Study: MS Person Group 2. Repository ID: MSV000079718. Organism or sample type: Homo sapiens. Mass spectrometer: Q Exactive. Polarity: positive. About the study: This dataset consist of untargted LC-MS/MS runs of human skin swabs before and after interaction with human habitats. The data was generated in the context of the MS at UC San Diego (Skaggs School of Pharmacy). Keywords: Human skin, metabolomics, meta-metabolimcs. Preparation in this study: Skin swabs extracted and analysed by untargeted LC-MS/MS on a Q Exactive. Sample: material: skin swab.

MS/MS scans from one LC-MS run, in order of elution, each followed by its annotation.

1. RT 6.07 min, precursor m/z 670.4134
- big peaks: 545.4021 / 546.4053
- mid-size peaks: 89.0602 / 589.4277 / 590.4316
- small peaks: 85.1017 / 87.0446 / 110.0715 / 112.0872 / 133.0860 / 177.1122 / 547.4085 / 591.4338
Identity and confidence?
No annotation.

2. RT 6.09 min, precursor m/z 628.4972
- big peaks: 89.0602 [C4H9O2+] / 133.0860 [C6H13O3+]
- mid-size peaks: 83.0861 [C6H11+] / 85.1017 [C6H13+] / 87.0446 [C4H7O2+] / 97.1017 [C7H13+] / 117.0913 [C6H13O2+] / 177.1122 [C8H17O4+] / 285.2788 [C18H37O2+] / 501.3763 / 502.3788 / 503.3821 / 611.4752 [C32H67O10+ loss of NH3]
- small peaks: 90.0634
Best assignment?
Level 3: related to the [M+NH4]+ ion of Polidocanol, CCCCCCCCCCCCOCCOCCOCCOCCOCCOCCOCCOCCOCCO, with +C2H4 (+28.0313 Da). Ion C32H70NO10+, neutral C32H66O10. The link is tentative.

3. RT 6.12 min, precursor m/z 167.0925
- big peaks: 125.0823 [C5H9N4+ loss of C2H2O]
- mid-size peaks: 109.0763 [C6H9N2+ loss of CH2N2O] / 124.0871 [C6H10N3+ loss of HNCO] / 126.0858 / 150.1024 / 167.0924 [precursor]
- small peaks: 83.0610 / 97.0764 / 110.0718 / 111.0919 / 122.0714 / 126.0662 / 126.1025 / 150.0661
Annotation?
Likely formula C7H10N4O ([M+H]+, ion C7H11N4O+). Likely class: Organonitrogen compounds.
Possible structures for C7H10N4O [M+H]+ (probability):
  6% CC(=O)Nc1nc(C)nc(C)n1 (in silico)
  5% CC(=O)Nc1nnc(C)c(C)n1 (in silico)
  4% N-[6-(methylamino)pyrimidin-4-yl]acetamide, CNc1cc(NC(C)=O)ncn1
  85% other

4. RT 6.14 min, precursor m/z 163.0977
- big peaks: 81.0453 [C4H5N2+ loss of C4H6N2] / 82.0531 / 105.0338 / 122.0715 [C6H8N3+ loss of C2H3N] / 123.0792 / 136.0869 [C7H10N3+ loss of HCN] / 163.0976 [precursor]
- mid-size peaks: 83.0609 [C4H7N2+ loss of C4H4N2] / 95.0608 [C5H7N2+ loss of C3H4N2] / 97.0765 [C5H9N2+ loss of C3H2N2] / 113.9639 / 121.0763 [C7H9N2+ loss of CH2N2] / 124.0870 [C6H10N3+ loss of C2HN] / 140.0817
Which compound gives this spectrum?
The ion is C8H11N4+.

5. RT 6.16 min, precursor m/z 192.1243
- big peaks: 109.0763 [C6H9N2+ loss of C3H5N3] / 110.0716 [C5H8N3+ loss of C4H6N2] / 149.0820 [C7H9N4+ loss of C2H5N] / 150.1044 / 151.0975 [C7H11N4+ loss of C2H3N] / 192.1242 [precursor]
- mid-size peaks: 111.0799 / 111.0918 [C6H11N2+ loss of C3H3N3] / 112.0874 [C5H10N3+ loss of C4H4N2] / 124.0871 [C6H10N3+ loss of C3H4N2] / 133.0774 / 134.0712 [C7H8N3+ loss of C2H6N2] / 136.0869 [C7H10N3+ loss of C2H4N2] / 175.0974 [C9H11N4+ loss of NH3]
What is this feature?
The ion is C9H14N5+.

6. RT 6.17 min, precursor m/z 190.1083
- big peaks: 149.0821 [C7H9N4+ loss of C2H3N] / 190.1086 [precursor]
- mid-size peaks: 80.0500 [C5H6N+] / 107.0607 [C6H7N2+ loss of C3H5N3] / 108.0561 [C5H6N3+ loss of C4H6N2] / 109.0762 [C6H9N2+ loss of C3H3N3] / 110.0715 [C5H8N3+ loss of C4H4N2] / 111.0795 / 122.0714 [C6H8N3+ loss of C3H4N2] / 124.0871 [C6H10N3+ loss of C3H2N2] / 148.0866 [C8H10N3+ loss of CH2N2] / 150.0890 / 163.0977 [C8H11N4+ loss of HCN] / 173.0821 [C9H9N4+ loss of NH3]
What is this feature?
The ion is C9H12N5+.

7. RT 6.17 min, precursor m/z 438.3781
- big peaks: 89.0602 / 133.0860 / 239.1489 [C10H23O6+] / 421.3539 [C23H49O6+ loss of NH3]
- mid-size peaks: 83.0865 [C6H11+] / 85.1018 [C6H13+] / 177.1143 / 422.3593
- small peaks: 95.0864 [C7H11+] / 134.0903 / 151.0967 [C6H15O4+] / 156.1393 / 195.1264 / 240.1543
What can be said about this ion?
Likely formula C23H48O6 ([M+NH4]+, ion C23H52NO6+). Likely class: Organooxygen compounds.
Possible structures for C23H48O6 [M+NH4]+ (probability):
  30% 2-[2-[2-[2-(2-tridecoxyethoxy)ethoxy]ethoxy]ethoxy]ethanol, CCCCCCCCCCCCCOCCOCCOCCOCCOCCO
  70% other

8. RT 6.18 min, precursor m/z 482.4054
- big peaks: 89.0602 / 133.0860
- mid-size peaks: 85.1017 [C6H13+] / 87.0452 / 177.1120 / 283.1750 [C12H27O7+] / 465.3799 [C25H53O7+ loss of NH3]
- small peaks: 90.0640 / 102.0686 / 117.0921 / 134.0900 / 221.1401 / 239.1510 / 271.2662
What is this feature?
Likely formula C25H52O7 ([M+NH4]+, ion C25H56NO7+). Likely class: Organooxygen compounds.
Possible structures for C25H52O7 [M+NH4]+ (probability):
  30% CCCCCCCCCCCCCOCCOCCOCCOCCOCCOCCO
  12% CC(C)CCCCCCCCCCOCCOCCOCCOCCOCCOCCO
  58% other

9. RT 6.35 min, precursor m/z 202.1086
- big peaks: 161.0821 [C8H9N4+ loss of C2H3N]
- mid-size peaks: 93.0452 [C5H5N2+] / 120.0558 [C6H6N3+ loss of C4H6N2] / 134.0713 [C7H8N3+ loss of C3H4N2] / 162.0890 / 179.0926 / 202.1086 [precursor]
- small peaks: 79.0297 [C4H3N2+] / 121.0644 / 122.0715 [C6H8N3+ loss of C4H4N2] / 135.0663 / 136.0869 [C7H10N3+ loss of C3H2N2] / 163.0979 [C8H11N4+ loss of C2HN] / 175.0979
Best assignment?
The ion is C10H12N5+.

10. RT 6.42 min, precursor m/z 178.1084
- big peaks: 137.0821 [C6H9N4+ loss of C2H3N]
- mid-size peaks: 95.0609 [C5H7N2+ loss of C3H5N3] / 96.0561 [C4H6N3+ loss of C4H6N2] / 97.0765 [C5H9N2+ loss of C3H3N3] / 109.0765 [C6H9N2+ loss of C2H3N3] / 110.0716 [C5H8N3+ loss of C3H4N2] / 112.0873 [C5H10N3+ loss of C3H2N2] / 120.0558 [C6H6N3+ loss of C2H6N2] / 122.0715 [C6H8N3+ loss of C2H4N2] / 136.0871 [C7H10N3+ loss of CH2N2] / 138.1024 [C7H12N3+ loss of CN2] / 161.0819 [C8H9N4+ loss of NH3] / 162.1024 / 178.1085 [precursor]
Which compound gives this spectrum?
The ion is C8H12N5+.

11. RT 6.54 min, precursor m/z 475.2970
- big peaks: 251.0465 [C12H12O4P+] / 307.1089 [C16H20O4P+] / 363.1715 [C20H28O4P+]
- mid-size peaks: 252.0499 / 308.1125 / 364.1750 / 419.2337 [C24H36O4P+ loss of C4H8] / 420.2383
- small peaks: 251.0099 / 251.0215 / 307.0752 / 363.1073 / 365.1840 / 397.3346
What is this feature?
Likely formula C28H43O4P ([M+H]+, ion C28H44O4P+). Likely class: Organic phosphoric acids and derivatives.
Possible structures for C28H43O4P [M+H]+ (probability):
  30% bis(2,4-ditert-butylphenyl) hydrogen phosphate, CC(C)(C)c1ccc(OP(=O)(O)Oc2ccc(C(C)(C)C)cc2C(C)(C)C)c(C(C)(C)C)c1
  7% bis(2,6-ditert-butylphenyl) hydrogen phosphate, CC(C)(C)c1cccc(C(C)(C)C)c1OP(=O)(O)Oc1c(C(C)(C)C)cccc1C(C)(C)C
  4% CC(C)(C)CC(C)(C)c1ccc(OP(=O)(O)Oc2ccc(C(C)(C)CC(C)(C)C)cc2)cc1
  3% bis(3,5-ditert-butylphenyl) hydrogen phosphate, CC(C)(C)c1cc(OP(=O)(O)Oc2cc(C(C)(C)C)cc(C(C)(C)C)c2)cc(C(C)(C)C)c1
  56% other

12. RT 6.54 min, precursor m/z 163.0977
- big peaks: 81.0453 [C4H5N2+ loss of C4H6N2] / 82.0531 / 122.0715 [C6H8N3+ loss of C2H3N] / 123.0792 / 136.0869 [C7H10N3+ loss of HCN] / 163.0977 [precursor]
- mid-size peaks: 83.0609 [C4H7N2+ loss of C4H4N2] / 95.0608 [C5H7N2+ loss of C3H4N2] / 97.0764 [C5H9N2+ loss of C3H2N2] / 105.0338 / 121.0762 [C7H9N2+ loss of CH2N2] / 124.0870 [C6H10N3+ loss of C2HN] / 140.0818 / 148.0866
Annotation?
The ion is C8H11N4+.

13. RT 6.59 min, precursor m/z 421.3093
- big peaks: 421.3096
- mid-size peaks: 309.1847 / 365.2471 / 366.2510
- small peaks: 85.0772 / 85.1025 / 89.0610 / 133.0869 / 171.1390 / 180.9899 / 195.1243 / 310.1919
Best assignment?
Unassigned.

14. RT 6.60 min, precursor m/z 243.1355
- big peaks: 161.0822 [C8H9N4+ loss of C4H6N2] / 202.1088 [C10H12N5+ loss of C2H3N] / 220.1189 / 226.1801 / 243.1364 [precursor]
- mid-size peaks: 81.0709 [C6H9+] / 120.0563 [C6H6N3+] / 122.0727 / 136.0887 / 137.0836 / 162.0894 / 163.0997 / 179.0925 / 203.1157
Annotation?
The ion is C12H15N6+. Another ion of the same compound would help confirm this.

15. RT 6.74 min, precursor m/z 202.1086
- big peaks: 161.0821 [C8H9N4+ loss of C2H3N]
- mid-size peaks: 93.0451 [C5H5N2+] / 120.0558 [C6H6N3+ loss of C4H6N2] / 134.0713 [C7H8N3+ loss of C3H4N2] / 162.0889 / 179.0927 / 202.1087 [precursor]
- small peaks: 79.0296 [C4H3N2+] / 121.0643 / 122.0716 [C6H8N3+ loss of C4H4N2] / 135.0665 / 136.0869 [C7H10N3+ loss of C3H2N2] / 163.0977 [C8H11N4+ loss of C2HN] / 175.0979 [C9H11N4+ loss of HCN]
Annotation?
The ion is C10H12N5+.

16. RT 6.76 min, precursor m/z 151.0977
- big peaks: 110.0716 [C5H8N3+ loss of C2H3N] / 111.0795 / 112.0875 [C5H10N3+ loss of C2HN] / 151.0977 [precursor]
- mid-size peaks: 83.0609 [C4H7N2+ loss of C3H4N2] / 95.0608 [C5H7N2+ loss of C2H4N2] / 97.0765 [C5H9N2+ loss of C2H2N2] / 109.0764 [C6H9N2+ loss of CH2N2] / 111.0913 [C6H11N2+ loss of CN2] / 122.0715 [C6H8N3+ loss of CH3N] / 124.0871 [C6H10N3+ loss of HCN] / 134.0713 [C7H8N3+ loss of NH3] / 135.0915 / 136.0869
What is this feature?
The ion is C7H11N4+.

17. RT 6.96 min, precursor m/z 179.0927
- big peaks: 137.0821 [C6H9N4+ loss of C2H2O]
- mid-size peaks: 95.0608 [C5H7N2+ loss of C3H4N2O] / 96.0561 [C4H6N3+ loss of C4H5NO] / 97.0765 [C5H9N2+ loss of C3H2N2O] / 110.0716 [C5H8N3+ loss of C3H3NO] / 111.0919 [C6H11N2+ loss of C2N2O] / 112.0873 [C5H10N3+ loss of C3HNO] / 116.9722 / 122.0715 [C6H8N3+ loss of C2H3NO] / 136.0869 [C7H10N3+ loss of HNCO] / 138.1024 / 139.0976 / 162.1023 / 179.0927 [precursor]
What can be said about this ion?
The ion is C8H11N4O+.

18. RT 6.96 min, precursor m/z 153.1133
- big peaks: 111.0919 [C6H11N2+ loss of CH2N2] / 112.0873 [C5H10N3+ loss of C2H3N] / 136.0869 [C7H10N3+ loss of NH3] / 153.1132 [precursor]
- mid-size peaks: 83.0609 [C4H7N2+ loss of C3H6N2] / 85.0766 [C4H9N2+ loss of C3H4N2] / 95.0608 [C5H7N2+ loss of C2H6N2] / 97.0765 [C5H9N2+ loss of C2H4N2] / 109.0763 [C6H9N2+ loss of CH4N2] / 110.0716 [C5H8N3+ loss of C2H5N] / 111.0799 / 114.1030 [C5H12N3+ loss of C2HN] / 137.1071
- small peaks: 138.1024
What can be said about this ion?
The ion is C7H13N4+.

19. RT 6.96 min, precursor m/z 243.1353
- big peaks: 161.0821 [C8H9N4+ loss of C4H6N2] / 202.1086 [C10H12N5+ loss of C2H3N] / 220.1190 / 226.1796 / 243.1362 [precursor]
- mid-size peaks: 107.9684 / 110.0727 / 120.0571 / 122.0725 / 134.0727 / 136.0883 / 163.0998 / 179.0930 / 221.1246
What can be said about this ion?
The ion is C12H15N6+. Another ion of the same compound would help confirm this.

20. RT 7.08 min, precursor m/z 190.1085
- big peaks: 148.0868 [C8H10N3+ loss of CH2N2] / 149.0820 [C7H9N4+ loss of C2H3N] / 190.1086 [precursor]
- mid-size peaks: 80.0501 [C5H6N+] / 107.0607 [C6H7N2+ loss of C3H5N3] / 108.0561 [C5H6N3+ loss of C4H6N2] / 109.0763 [C6H9N2+ loss of C3H3N3] / 110.0716 [C5H8N3+ loss of C4H4N2] / 111.0795 / 122.0715 [C6H8N3+ loss of C3H4N2] / 124.0872 [C6H10N3+ loss of C3H2N2] / 150.0887 / 151.0974 [C7H11N4+ loss of C2HN] / 173.0821 [C9H9N4+ loss of NH3]
Best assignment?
The ion is C9H12N5+.
